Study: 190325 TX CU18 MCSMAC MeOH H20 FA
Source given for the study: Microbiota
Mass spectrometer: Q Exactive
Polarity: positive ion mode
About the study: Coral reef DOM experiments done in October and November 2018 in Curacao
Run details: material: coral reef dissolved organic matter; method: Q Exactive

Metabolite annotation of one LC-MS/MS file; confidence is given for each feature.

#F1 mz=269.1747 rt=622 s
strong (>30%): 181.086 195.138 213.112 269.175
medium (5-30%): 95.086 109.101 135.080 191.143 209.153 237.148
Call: Ion formula C15H25O4+; adduct and structure open. (p = 0.99).
Fragment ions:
- 269.175 C15H25O4+ (precursor)
- 237.148 C14H21O3+ loss of CH4O
- 213.112 C11H17O4+ loss of C4H8
- 209.153 C13H21O2+ loss of C2H4O2
- 195.138 C12H19O2+ loss of C3H6O2
- 191.143 C13H19O+ loss of C2H6O3
- 181.086 C10H13O3+ loss of C5H12O
- 135.080 C9H11O+
- 109.101 C8H13+
- 95.086 C7H11+

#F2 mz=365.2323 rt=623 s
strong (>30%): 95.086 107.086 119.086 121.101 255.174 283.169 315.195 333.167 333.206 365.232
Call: Ion formula C21H33O5+; adduct and structure open. (p = 1.00).
Fragment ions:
- 365.232 C21H33O5+ (precursor)
- 333.206 C20H29O4+ loss of CH4O
- 121.101 C9H13+
- 119.086 C9H11+
- 107.086 C8H11+
- 95.086 C7H11+

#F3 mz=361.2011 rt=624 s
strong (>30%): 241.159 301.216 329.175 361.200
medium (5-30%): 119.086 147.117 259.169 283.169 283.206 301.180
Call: Ion formula C21H29O5+; adduct and structure open. (p = 0.98).
Fragment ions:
- 361.200 C21H29O5+ (precursor)
- 329.175 C20H25O4+ loss of CH4O
- 301.180 C19H25O3+ loss of C2H4O2
- 283.206 C20H27O+ loss of CH2O4
- 283.169 C19H23O2+ loss of C2H6O3
- 259.169 C17H23O2+
- 241.159 C17H21O+
- 147.117 C11H15+
- 119.086 C9H11+

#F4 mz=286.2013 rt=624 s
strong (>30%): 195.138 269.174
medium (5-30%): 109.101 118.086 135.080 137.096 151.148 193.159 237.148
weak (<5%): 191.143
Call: Likely formula C15H24O4 ([M+NH4]+, ion C15H28NO4+). (p = 0.99).
Fragment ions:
- 269.174 C15H25O4+ loss of NH3
- 237.148 C14H21O3+ loss of CH7NO
- 195.138 C12H19O2+ loss of C3H9NO2
- 193.159 C13H21O+ loss of C2H7NO3
- 191.143 C13H19O+ loss of C2H9NO3
- 151.148 C11H19+
- 137.096 C9H13O+
- 135.080 C9H11O+
- 109.101 C8H13+

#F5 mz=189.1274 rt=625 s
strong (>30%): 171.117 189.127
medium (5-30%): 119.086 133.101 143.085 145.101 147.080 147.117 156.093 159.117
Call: Ion formula C13H17O+; adduct and structure open. (p = 1.00).
Fragment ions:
- 189.127 C13H17O+ (precursor)
- 171.117 C13H15+ loss of H2O
- 159.117 C12H15+ loss of CH2O
- 156.093 C12H12+•
- 147.117 C11H15+ loss of C2H2O
- 147.080 C10H11O+ loss of C3H6
- 145.101 C11H13+ loss of C2H4O
- 143.085 C11H11+ loss of C2H6O
- 133.101 C10H13+ loss of C3H4O
- 119.086 C9H11+ loss of C4H6O

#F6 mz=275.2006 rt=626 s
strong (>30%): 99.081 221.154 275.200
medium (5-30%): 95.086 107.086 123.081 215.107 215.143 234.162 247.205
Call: Ion formula C18H27O2+; adduct and structure open. (p = 1.00).
Fragment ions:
- 275.200 C18H27O2+ (precursor)
- 247.205 C17H27O+ loss of CO
- 234.162 C15H22O2+•
- 221.154 C14H21O2+ loss of C4H6
- 215.143 C15H19O+ loss of C3H8O
- 123.081 C8H11O+
- 107.086 C8H11+
- 99.081 C6H11O+
- 95.086 C7H11+

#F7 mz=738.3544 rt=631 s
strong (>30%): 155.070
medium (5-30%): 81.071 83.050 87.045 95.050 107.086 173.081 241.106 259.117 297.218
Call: Likely formula C33H52O17 ([M+NH4]+, ion C33H56NO17+). Class: Carboxylic acids and derivatives. (p = 0.94).
Fragment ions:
- 173.081 C8H13O4+
- 155.070 C8H11O3+
- 107.086 C8H11+
- 95.050 C6H7O+
- 87.045 C4H7O2+
- 83.050 C5H7O+
- 81.071 C6H9+

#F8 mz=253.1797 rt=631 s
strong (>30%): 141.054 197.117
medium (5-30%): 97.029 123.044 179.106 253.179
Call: Likely formula C15H24O3 ([M+H]+, ion C15H25O3+). (p = 0.94).
Possible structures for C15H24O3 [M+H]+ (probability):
- 0.09 5,7-ditert-butyl-8-oxabicyclo[3.2.1]octane-3,6-dione, CC(C)(C)C1C(=O)C2(C(C)(C)C)CC(=O)CC1O2
- 0.04 CC(C)(C)CC(=O)C=CC=CC(=O)OC(C)(C)C (in silico)
- 0.87 something else
Fragment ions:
- 253.179 C15H25O3+ (precursor)
- 197.117 C11H17O3+ loss of C4H8
- 179.106 C11H15O2+ loss of C4H10O
- 141.054 C7H9O3+
- 123.044 C7H7O2+
- 97.029 C5H5O2+

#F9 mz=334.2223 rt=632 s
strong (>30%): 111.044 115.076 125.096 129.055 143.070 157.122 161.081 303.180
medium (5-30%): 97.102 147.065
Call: Likely formula C16H28O6 ([M+NH4]+, ion C16H32NO6+). Class: Fatty Acyls. (p = 1.00).
Fragment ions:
- 161.081 C7H13O4+
- 157.122 C9H17O2+
- 147.065 C6H11O4+
- 143.070 C7H11O3+
- 129.055 C6H9O3+
- 125.096 C8H13O+
- 115.076 C6H11O2+
- 111.044 C6H7O2+
- 97.102 C7H13+

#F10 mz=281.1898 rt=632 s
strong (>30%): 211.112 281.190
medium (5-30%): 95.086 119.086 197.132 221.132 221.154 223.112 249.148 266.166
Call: Ion formula C20H25O+; adduct and structure open. (p = 1.00).
Fragment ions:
- 281.190 C20H25O+ (precursor)
- 266.166 C19H22O+•
- 223.112 C16H15O+ loss of C4H10
- 221.132 C17H17+ loss of C3H8O
- 211.112 C15H15O+ loss of C5H10
- 197.132 C15H17+ loss of C5H8O
- 119.086 C9H11+
- 95.086 C7H11+

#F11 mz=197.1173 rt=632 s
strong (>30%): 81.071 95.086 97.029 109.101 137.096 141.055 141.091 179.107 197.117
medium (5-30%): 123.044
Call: Ion formula C11H17O3+; adduct and structure open. (p = 1.00) May be an in-source fragment of F8.
Fragment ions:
- 197.117 C11H17O3+ (precursor)
- 179.107 C11H15O2+ loss of H2O
- 141.091 C8H13O2+ loss of C3H4O
- 141.055 C7H9O3+ loss of C4H8
- 137.096 C9H13O+ loss of C2H4O2
- 123.044 C7H7O2+ loss of C4H10O
- 109.101 C8H13+ loss of C3H4O3
- 97.029 C5H5O2+
- 95.086 C7H11+
- 81.071 C6H9+

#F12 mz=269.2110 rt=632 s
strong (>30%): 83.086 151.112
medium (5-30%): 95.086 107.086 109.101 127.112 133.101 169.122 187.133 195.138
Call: Ion formula C16H29O3+; adduct and structure open. (p = 0.99).
Fragment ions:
- 195.138 C12H19O2+ loss of C4H10O
- 187.133 C10H19O3+ loss of C6H10
- 169.122 C10H17O2+
- 151.112 C10H15O+
- 133.101 C10H13+
- 127.112 C8H15O+
- 109.101 C8H13+
- 107.086 C8H11+
- 95.086 C7H11+
- 83.086 C6H11+

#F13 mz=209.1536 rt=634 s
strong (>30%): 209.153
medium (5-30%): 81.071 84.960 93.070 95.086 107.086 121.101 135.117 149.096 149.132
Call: Ion formula C13H21O2+; adduct and structure open. (p = 1.00).
Fragment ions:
- 209.153 C13H21O2+ (precursor)
- 149.132 C11H17+ loss of C2H4O2
- 149.096 C10H13O+ loss of C3H8O
- 135.117 C10H15+ loss of C3H6O2
- 121.101 C9H13+ loss of C4H8O2
- 107.086 C8H11+
- 95.086 C7H11+
- 93.070 C7H9+
- 81.071 C6H9+

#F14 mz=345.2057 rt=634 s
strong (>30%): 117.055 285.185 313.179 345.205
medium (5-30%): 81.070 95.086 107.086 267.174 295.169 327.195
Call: Ion formula C21H29O4+; adduct and structure open. (p = 1.00).
Fragment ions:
- 345.205 C21H29O4+ (precursor)
- 117.055 C5H9O3+
- 107.086 C8H11+
- 95.086 C7H11+
- 81.070 C6H9+

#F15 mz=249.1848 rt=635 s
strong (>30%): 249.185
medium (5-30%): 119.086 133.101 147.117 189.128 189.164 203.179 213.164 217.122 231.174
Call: Ion formula C16H25O2+; adduct and structure open. (p = 1.00).
Fragment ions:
- 249.185 C16H25O2+ (precursor)
- 231.174 C16H23O+ loss of H2O
- 213.164 C16H21+ loss of 2 H2O
- 203.179 C15H23+ loss of CH2O2
- 189.164 C14H21+ loss of C2H4O2
- 189.128 C13H17O+ loss of C3H8O
- 147.117 C11H15+
- 133.101 C10H13+
- 119.086 C9H11+

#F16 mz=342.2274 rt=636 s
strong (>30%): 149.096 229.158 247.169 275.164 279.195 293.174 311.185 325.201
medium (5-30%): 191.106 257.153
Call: Likely formula C18H28O5 ([M+NH4]+, ion C18H32NO5+). (p = 0.99).
Fragment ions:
- 279.195 C17H27O3+ loss of CH5NO2
- 257.153 C17H21O2+ loss of CH11NO3
- 247.169 C16H23O2+ loss of C2H9NO3
- 229.158 C16H21O+
- 149.096 C10H13O+

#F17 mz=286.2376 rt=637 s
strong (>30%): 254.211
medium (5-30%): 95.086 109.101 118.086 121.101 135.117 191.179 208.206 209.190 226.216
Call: Likely formula C16H31NO3 ([M+H]+, ion C16H32NO3+). (p = 0.97).
Fragment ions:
- 254.211 C15H28NO2+ loss of CH4O
- 226.216 C14H28NO+ loss of C2H4O2
- 209.190 C14H25O+ loss of C2H7NO2
- 208.206 C14H26N+ loss of C2H6O3
- 191.179 C14H23+ loss of C2H9NO3
- 135.117 C10H15+
- 121.101 C9H13+
- 118.086 C5H12NO2+
- 109.101 C8H13+
- 95.086 C7H11+

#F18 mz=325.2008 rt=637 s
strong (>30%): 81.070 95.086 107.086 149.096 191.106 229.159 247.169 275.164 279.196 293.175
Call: Ion formula C18H29O5+; adduct and structure open. (p = 1.00) Co-elutes with F16, which gives this ion as a fragment: possibly formed in the source.
Fragment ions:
- 293.175 C17H25O4+ loss of CH4O
- 279.196 C17H27O3+ loss of CH2O2
- 275.164 C17H23O3+ loss of CH6O2
- 247.169 C16H23O2+ loss of C2H6O3
- 229.159 C16H21O+ loss of C2H8O4
- 191.106 C12H15O2+
- 149.096 C10H13O+
- 107.086 C8H11+
- 95.086 C7H11+
- 81.070 C6H9+

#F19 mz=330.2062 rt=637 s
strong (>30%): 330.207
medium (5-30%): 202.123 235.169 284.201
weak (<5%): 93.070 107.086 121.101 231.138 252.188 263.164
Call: Likely formula C20H27NO3 ([M+H]+, ion C20H28NO3+). (p = 0.92).
Possible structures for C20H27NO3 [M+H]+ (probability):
- 0.42 CC(C)c1ccc2c(c1)NC(=O)CC1C(C)(C(=O)O)CCCC21C
- 0.13 CC(C)c1ccc2c(c1)C(=NO)CC1C(C)(C(=O)O)CCCC21C
- 0.04 Trilostane, CC12CCC3C(CCC45OC4C(O)=C(C#N)CC35C)C1CCC2O
- 0.41 something else
Fragment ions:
- 330.207 C20H28NO3+ (precursor)
- 284.201 C19H26NO+ loss of CH2O2
- 263.164 C16H23O3+ loss of C4H5N
- 252.188 C19H24+•
- 235.169 C15H23O2+ loss of C5H5NO
- 231.138 C15H19O2+ loss of C5H9NO
- 202.123 C13H16NO+
- 121.101 C9H13+
- 107.086 C8H11+
- 93.070 C7H9+

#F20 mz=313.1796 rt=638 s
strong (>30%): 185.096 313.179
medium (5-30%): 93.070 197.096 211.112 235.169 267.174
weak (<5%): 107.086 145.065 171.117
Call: Ion formula C20H25O3+; adduct and structure open. (p = 1.00) Possibly an in-source product of F14.
Fragment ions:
- 313.179 C20H25O3+ (precursor)
- 267.174 C19H23O+ loss of CH2O2
- 211.112 C15H15O+
- 197.096 C14H13O+
- 185.096 C13H13O+
- 171.117 C13H15+
- 145.065 C10H9O+
- 107.086 C8H11+
- 93.070 C7H9+

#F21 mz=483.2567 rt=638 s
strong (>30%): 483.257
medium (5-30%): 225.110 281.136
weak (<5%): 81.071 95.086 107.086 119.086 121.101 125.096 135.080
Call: Likely formula C23H40O9 ([M+Na]+, ion C23H40NaO9+). (p = 0.96).
Fragment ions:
- 483.257 C23H40NaO9+ (precursor)
- 281.136 C13H22NaO5+
- 225.110 C10H18NaO4+
- 135.080 C9H11O+
- 125.096 C8H13O+
- 121.101 C9H13+
- 119.086 C9H11+
- 107.086 C8H11+
- 95.086 C7H11+
- 81.071 C6H9+

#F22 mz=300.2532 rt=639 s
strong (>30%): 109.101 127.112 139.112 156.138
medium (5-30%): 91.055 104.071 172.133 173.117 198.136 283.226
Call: Ion formula C17H34NO3+; adduct and structure open. (p = 0.99).
Fragment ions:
- 173.117 C9H17O3+
- 172.133 C9H18NO2+
- 156.138 C9H18NO+
- 139.112 C9H15O+
- 127.112 C8H15O+
- 109.101 C8H13+
- 104.071 C4H10NO2+
- 91.055 C7H7+

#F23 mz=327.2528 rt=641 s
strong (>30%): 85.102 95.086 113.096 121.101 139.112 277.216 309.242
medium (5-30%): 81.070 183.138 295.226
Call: Likely formula C19H34O4 ([M+H]+, ion C19H35O4+). Class: Fatty Acyls. (p = 0.95).
Fragment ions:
- 183.138 C11H19O2+
- 139.112 C9H15O+
- 121.101 C9H13+
- 113.096 C7H13O+
- 95.086 C7H11+
- 85.102 C6H13+
- 81.070 C6H9+

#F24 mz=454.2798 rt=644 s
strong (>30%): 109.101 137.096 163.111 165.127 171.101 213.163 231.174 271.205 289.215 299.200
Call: Likely formula C24H36O7 ([M+NH4]+, ion C24H40NO7+). (p = 0.99).
Fragment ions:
- 171.101 C9H15O3+
- 165.127 C11H17O+
- 163.111 C11H15O+
- 137.096 C9H13O+
- 109.101 C8H13+

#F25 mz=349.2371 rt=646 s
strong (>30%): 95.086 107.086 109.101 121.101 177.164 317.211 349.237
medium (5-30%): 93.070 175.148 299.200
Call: Ion formula C21H33O4+; adduct and structure open. (p = 1.00).
Fragment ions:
- 349.237 C21H33O4+ (precursor)
- 177.164 C13H21+
- 175.148 C13H19+
- 121.101 C9H13+
- 109.101 C8H13+
- 107.086 C8H11+
- 95.086 C7H11+
- 93.070 C7H9+

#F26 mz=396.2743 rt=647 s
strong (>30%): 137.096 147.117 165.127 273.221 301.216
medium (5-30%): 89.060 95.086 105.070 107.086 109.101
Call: Likely formula C22H34O5 ([M+NH4]+, ion C22H38NO5+). (p = 0.98).
Fragment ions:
- 165.127 C11H17O+
- 147.117 C11H15+
- 137.096 C9H13O+
- 109.101 C8H13+
- 107.086 C8H11+
- 105.070 C8H9+
- 95.086 C7H11+

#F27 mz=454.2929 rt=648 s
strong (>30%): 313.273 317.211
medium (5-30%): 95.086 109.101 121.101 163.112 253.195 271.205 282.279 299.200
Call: [M+H]+ of LPE 16:0, C21H44NO7P (rule-based lipid annotation). Branching and the place of the chain on the backbone are not determined.
Fragment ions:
- 317.211 C20H29O3+
- 313.273 C19H37O3+
- 282.279 C18H36NO+
- 271.205 C19H27O+
- 163.112 C11H15O+
- 121.101 C9H13+
- 109.101 C8H13+
- 95.086 C7H11+

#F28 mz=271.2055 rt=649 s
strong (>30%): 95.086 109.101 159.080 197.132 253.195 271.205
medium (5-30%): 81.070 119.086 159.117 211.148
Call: Ion formula C19H27O+; adduct and structure open. Class: Steroids and steroid derivatives. (p = 1.00) May be an in-source fragment of F27.
Fragment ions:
- 271.205 C19H27O+ (precursor)
- 211.148 C16H19+ loss of C3H8O
- 197.132 C15H17+ loss of C4H10O
- 159.117 C12H15+
- 159.080 C11H11O+
- 119.086 C9H11+
- 109.101 C8H13+
- 95.086 C7H11+
- 81.070 C6H9+

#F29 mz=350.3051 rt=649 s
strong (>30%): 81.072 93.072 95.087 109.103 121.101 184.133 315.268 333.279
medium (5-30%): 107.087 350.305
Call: Ion formula C22H40NO2+; adduct and structure open. (p = 1.00).
Fragment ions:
- 350.305 C22H40NO2+ (precursor)
- 333.279 C22H37O2+ loss of NH3
- 315.268 C22H35O+ loss of H2O + NH3
- 184.133 C10H18NO2+
- 121.101 C9H13+

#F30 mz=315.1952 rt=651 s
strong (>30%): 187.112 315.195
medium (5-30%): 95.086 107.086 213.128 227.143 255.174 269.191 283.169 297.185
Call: Ion formula C20H27O3+; adduct and structure open. (p = 0.98).
Fragment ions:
- 315.195 C20H27O3+ (precursor)
- 297.185 C20H25O2+ loss of H2O
- 269.191 C19H25O+ loss of CH2O2
- 227.143 C16H19O+ loss of C4H8O2
- 213.128 C15H17O+
- 187.112 C13H15O+
- 107.086 C8H11+
- 95.086 C7H11+
